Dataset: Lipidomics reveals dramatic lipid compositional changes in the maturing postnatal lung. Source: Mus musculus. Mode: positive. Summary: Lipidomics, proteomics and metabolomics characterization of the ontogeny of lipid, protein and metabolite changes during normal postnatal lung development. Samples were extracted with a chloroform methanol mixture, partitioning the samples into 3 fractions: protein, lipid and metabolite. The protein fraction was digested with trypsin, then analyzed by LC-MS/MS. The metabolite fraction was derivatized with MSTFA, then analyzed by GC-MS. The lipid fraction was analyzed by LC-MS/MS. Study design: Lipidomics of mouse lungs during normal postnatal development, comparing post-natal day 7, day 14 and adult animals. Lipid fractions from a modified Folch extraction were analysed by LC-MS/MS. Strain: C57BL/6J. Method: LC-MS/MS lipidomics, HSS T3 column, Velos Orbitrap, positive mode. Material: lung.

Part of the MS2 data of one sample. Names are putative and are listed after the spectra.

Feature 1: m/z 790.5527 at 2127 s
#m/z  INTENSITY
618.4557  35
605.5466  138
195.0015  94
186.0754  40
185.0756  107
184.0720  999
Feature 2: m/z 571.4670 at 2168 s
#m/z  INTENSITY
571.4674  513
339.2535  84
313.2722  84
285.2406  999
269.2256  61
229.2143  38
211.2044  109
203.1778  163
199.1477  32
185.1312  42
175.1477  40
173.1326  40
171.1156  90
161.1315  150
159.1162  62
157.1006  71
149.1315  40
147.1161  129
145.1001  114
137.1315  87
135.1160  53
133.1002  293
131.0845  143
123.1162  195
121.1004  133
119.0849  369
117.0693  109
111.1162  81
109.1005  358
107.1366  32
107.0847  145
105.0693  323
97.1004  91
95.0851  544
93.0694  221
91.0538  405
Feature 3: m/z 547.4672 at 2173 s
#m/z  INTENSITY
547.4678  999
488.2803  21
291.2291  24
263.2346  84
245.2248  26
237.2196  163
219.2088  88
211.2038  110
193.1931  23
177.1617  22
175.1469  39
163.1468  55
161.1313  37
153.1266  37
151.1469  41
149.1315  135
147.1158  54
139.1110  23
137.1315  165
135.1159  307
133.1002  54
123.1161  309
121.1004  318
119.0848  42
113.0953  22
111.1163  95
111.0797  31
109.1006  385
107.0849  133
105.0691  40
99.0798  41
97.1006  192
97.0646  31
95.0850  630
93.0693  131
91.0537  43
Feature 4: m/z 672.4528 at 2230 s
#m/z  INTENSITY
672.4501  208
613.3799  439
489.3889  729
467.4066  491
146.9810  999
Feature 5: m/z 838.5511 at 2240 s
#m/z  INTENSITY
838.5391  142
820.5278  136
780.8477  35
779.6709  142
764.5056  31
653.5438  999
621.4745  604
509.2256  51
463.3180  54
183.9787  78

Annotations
1 (790.5527): C42H81NO10P+; most likely C42H80NO10P as [M+H]+. No structure assigned. Likely class: Glycerophospholipids.
Peaks: 184.0720 C5H15NO4P+; 605.5466 C39H73O4+
2 (571.4670): Best ion formula, uncertain: C37H63O4+.
Peaks: 91.0538 C7H7+; 93.0694 C7H9+; 95.0851 C7H11+; 97.1004 C7H13+; 105.0693 C8H9+; 107.0847 C8H11+; 109.1005 C8H13+; 111.1162 C8H15+; 117.0693 C9H9+; 119.0849 C9H11+; 121.1004 C9H13+; 123.1162 C9H15+; 131.0845 C10H11+; 133.1002 C10H13+; 135.1160 C10H15+; 137.1315 C10H17+; 145.1001 C11H13+; 147.1161 C11H15+; 149.1315 C11H17+; 157.1006 C12H13+; 159.1162 C12H15+; 161.1315 C12H17+; 171.1156 C13H15+; 175.1477 C13H19+; 185.1312 C14H17+; 203.1778 C15H23+; 211.2044 C14H27O+; 269.2256 C20H29+; 285.2406 C17H33O3+; 313.2722 C19H37O3+; 571.4674 C37H63O4+ (precursor)
3 (547.4672): Composition C35H63O4+; not identified further. Likely class: Glycerolipids.
Peaks: 91.0537 C7H7+; 93.0693 C7H9+; 95.0850 C7H11+; 97.0646 C6H9O+; 97.1006 C7H13+; 99.0798 C6H11O+; 105.0691 C8H9+; 107.0849 C8H11+; 109.1006 C8H13+; 111.0797 C7H11O+; 111.1163 C8H15+; 119.0848 C9H11+; 121.1004 C9H13+; 123.1161 C9H15+; 133.1002 C10H13+; 135.1159 C10H15+; 137.1315 C10H17+; 147.1158 C11H15+; 149.1315 C11H17+; 151.1469 C11H19+; 153.1266 C10H17O+; 161.1313 C12H17+; 163.1468 C12H19+; 175.1469 C13H19+; 211.2038 C14H27O+; 219.2088 C16H27+; 237.2196 C16H29O+; 245.2248 C18H29+; 263.2346 C18H31O+; 547.4678 C35H63O4+ (precursor)
4 (672.4528): [M+Na]+ of PC 26:0, C34H68NO8P.
Peaks: 146.9810 C2H5NaO4P+; 613.3799 C31H59NaO8P+ (C3H9N lost); 672.4501 C34H68NNaO8P+ (precursor)
5 (838.5511): [M+H]+ of PS 40:5, C46H80NO10P (rule-based lipid annotation). Only the total of carbons and double bonds is known.
Peaks: 509.2256 C26H38O8P+
